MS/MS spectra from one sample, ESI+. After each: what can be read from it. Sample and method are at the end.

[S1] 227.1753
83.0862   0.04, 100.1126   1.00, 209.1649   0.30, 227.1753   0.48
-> Composition C12H23N2O2+; not identified further. (p = 1.00). It comes off at 3.0 min.
Peak assignments: 227.1753: C12H23N2O2+ precursor; 209.1649: C12H21N2O+ loss of H2O; 100.1126: C6H14N+; 83.0862: C6H11+

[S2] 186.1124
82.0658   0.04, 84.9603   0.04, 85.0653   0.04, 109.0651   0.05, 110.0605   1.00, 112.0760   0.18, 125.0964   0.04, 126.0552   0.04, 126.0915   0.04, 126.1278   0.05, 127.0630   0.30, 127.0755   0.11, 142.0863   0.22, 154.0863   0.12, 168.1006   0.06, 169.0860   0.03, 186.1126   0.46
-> Composition C9H16NO3+; not identified further. (p = 0.99). It comes off at 3.0 min.
Peak assignments: 186.1126: C9H16NO3+ precursor; 154.0863: C8H12NO2+ loss of CH4O; 142.0863: C7H12NO2+ loss of C2H4O; 127.0755: C7H11O2+ loss of C2H5NO; 126.0915: C7H12NO+ loss of C2H4O2; 126.0552: C6H8NO2+ loss of C3H8O; 112.0760: C6H10NO+ loss of C3H6O2; 110.0605: C6H8NO+ loss of C3H8O2; 109.0651: C7H9O+ loss of C2H7NO2; 85.0653: C5H9O+; 82.0658: C5H8N+

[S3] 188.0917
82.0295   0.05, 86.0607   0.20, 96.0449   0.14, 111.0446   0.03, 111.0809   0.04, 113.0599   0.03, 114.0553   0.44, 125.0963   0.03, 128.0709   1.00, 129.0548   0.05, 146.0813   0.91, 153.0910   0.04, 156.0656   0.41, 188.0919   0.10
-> Likely formula C8H13NO4 ([M+H]+, ion C8H14NO4+). (p = 0.89). It comes off at 3.0 min.
Peak assignments: 188.0919: C8H14NO4+ precursor; 156.0656: C7H10NO3+ loss of CH4O; 146.0813: C6H12NO3+ loss of C2H2O; 129.0548: C6H9O3+ loss of C2H5NO; 128.0709: C6H10NO2+ loss of C2H4O2; 114.0553: C5H8NO2+ loss of C3H6O2; 96.0449: C5H6NO+ loss of C3H8O3; 86.0607: C4H8NO+; 82.0295: C4H4NO+
Ranked candidates for C8H13NO4 [M+H]+: methyl (2S,4R)-1-acetyl-4-hydroxypyrrolidine-2-carboxylate, COC(=O)C1CC(O)CN1C(C)=O: 0.09; methyl (Z)-2-acetamido-4-methoxybut-2-enoate, COCC=C(NC(C)=O)C(=O)OC: 0.06; none of these: 0.85

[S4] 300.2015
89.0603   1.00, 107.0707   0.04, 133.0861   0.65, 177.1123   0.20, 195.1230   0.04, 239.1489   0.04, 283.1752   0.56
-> Best structure, with high confidence: Hexaethylene glycol, OCCOCCOCCOCCOCCOCCO (C12H26O7, [M+NH4]+). Likely class: Organooxygen compounds. (p = 0.95). It comes off at 2.9 min.
Peak assignments: 283.1752: C12H27O7+ loss of NH3; 239.1489: C10H23O6+ loss of C2H7NO; 133.0861: C6H13O3+; 107.0707: C4H11O3+; 89.0603: C4H9O2+
Ranked candidates for C12H26O7 [M+NH4]+: Hexaethylene glycol, OCCOCCOCCOCCOCCOCCO: 0.95; none of these: 0.05

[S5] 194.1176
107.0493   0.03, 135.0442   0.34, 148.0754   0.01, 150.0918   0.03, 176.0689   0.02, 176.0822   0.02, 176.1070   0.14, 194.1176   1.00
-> Composition C11H16NO2+; not identified further. (p = 1.00). It comes off at 3.0 min.
Peak assignments: 194.1176: C11H16NO2+ precursor; 176.1070: C11H14NO+ loss of H2O; 150.0918: C9H12NO+ loss of C2H4O; 135.0442: C8H7O2+ loss of C3H9N; 107.0493: C7H7O+ loss of C4H9NO

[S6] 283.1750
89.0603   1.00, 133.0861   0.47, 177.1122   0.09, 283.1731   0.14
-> [M+H]+, C12H26O7, C(COCCOCCO)OCCOCCOCCO, Hexaethylene glycol [level 2]. Compound class: Organic oxygen compounds > Organooxygen compounds. Possibly an in-source product of S4. It comes off at 2.9 min.
Peak assignments: 283.1731: C12H27O7+ precursor; 177.1122: C8H17O4+; 133.0861: C6H13O3+; 89.0603: C4H9O2+

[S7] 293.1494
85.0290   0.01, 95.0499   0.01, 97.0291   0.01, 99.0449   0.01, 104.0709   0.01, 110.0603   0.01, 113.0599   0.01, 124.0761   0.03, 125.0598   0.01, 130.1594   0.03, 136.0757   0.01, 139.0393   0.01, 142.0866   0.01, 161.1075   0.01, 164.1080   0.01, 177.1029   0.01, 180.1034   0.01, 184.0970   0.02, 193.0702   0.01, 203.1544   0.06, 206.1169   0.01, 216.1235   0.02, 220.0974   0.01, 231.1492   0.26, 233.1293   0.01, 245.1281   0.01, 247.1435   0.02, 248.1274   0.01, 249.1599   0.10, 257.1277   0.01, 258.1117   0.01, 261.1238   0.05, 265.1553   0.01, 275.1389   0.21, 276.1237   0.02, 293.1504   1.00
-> Likely formula C15H20N2O4 ([M+H]+, ion C15H21N2O4+). (p = 0.82). It comes off at 3.0 min.
Peak assignments: 293.1504: C15H21N2O4+ precursor; 276.1237: C15H18NO4+ loss of NH3; 275.1389: C15H19N2O3+ loss of H2O; 261.1238: C14H17N2O3+ loss of CH4O; 249.1599: C14H21N2O2+ loss of CO2; 233.1293: C13H17N2O2+ loss of C2H4O2; 231.1492: C14H19N2O+ loss of CH2O3; 216.1235: C10H18NO4+ loss of C5H3N; 203.1544: C13H19N2+ loss of C2H2O4; 184.0970: C9H14NO3+; 139.0393: C7H7O3+; 136.0757: C8H10NO+; 125.0598: C7H9O2+; 124.0761: C7H10NO+; 113.0599: C6H9O2+; 110.0603: C6H8NO+; 104.0709: C4H10NO2+; 95.0499: C6H7O+

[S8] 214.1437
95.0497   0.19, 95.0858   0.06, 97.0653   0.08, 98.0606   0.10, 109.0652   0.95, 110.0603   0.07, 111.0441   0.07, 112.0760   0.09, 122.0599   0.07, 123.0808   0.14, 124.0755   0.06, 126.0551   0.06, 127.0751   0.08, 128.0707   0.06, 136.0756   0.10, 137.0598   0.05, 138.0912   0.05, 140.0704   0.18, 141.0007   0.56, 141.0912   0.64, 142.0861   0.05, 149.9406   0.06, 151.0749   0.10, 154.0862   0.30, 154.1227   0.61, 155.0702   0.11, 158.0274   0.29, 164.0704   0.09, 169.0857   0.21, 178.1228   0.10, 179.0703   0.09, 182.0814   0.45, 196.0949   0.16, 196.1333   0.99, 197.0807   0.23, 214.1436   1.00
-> Composition C11H20NO3+; not identified further. (p = 0.99). It comes off at 3.0 min.
Peak assignments: 214.1436: C11H20NO3+ precursor; 196.1333: C11H18NO2+ loss of H2O; 178.1228: C11H16NO+ loss of 2 H2O; 169.0857: C9H13O3+ loss of C2H7N; 155.0702: C8H11O3+ loss of C3H9N; 154.1227: C9H16NO+ loss of C2H4O2; 154.0862: C8H12NO2+ loss of C3H8O; 151.0749: C9H11O2+ loss of C2H9NO; 142.0861: C7H12NO2+ loss of C4H8O; 141.0912: C8H13O2+ loss of C3H7NO; 140.0704: C7H10NO2+ loss of C4H10O; 138.0912: C8H12NO+ loss of C3H8O2; 137.0598: C8H9O2+ loss of C3H11NO; 136.0756: C8H10NO+ loss of C3H10O2; 128.0707: C6H10NO2+ loss of C5H10O; 127.0751: C7H11O2+ loss of C4H9NO; 126.0551: C6H8NO2+ loss of C5H12O; 124.0755: C7H10NO+ loss of C4H10O2; 123.0808: C8H11O+ loss of C3H9NO2; 112.0760: C6H10NO+; 111.0441: C6H7O2+; 110.0603: C6H8NO+; 109.0652: C7H9O+; 98.0606: C5H8NO+; 97.0653: C6H9O+; 95.0858: C7H11+; 95.0497: C6H7O+

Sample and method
Source given for the study: environmental samples
Acquired on: Q Exactive
This injection: method: acidic mobile phase; setting: surface seawater, pier; material: seawater dissolved organic matter
Data set: 2D-DOM I
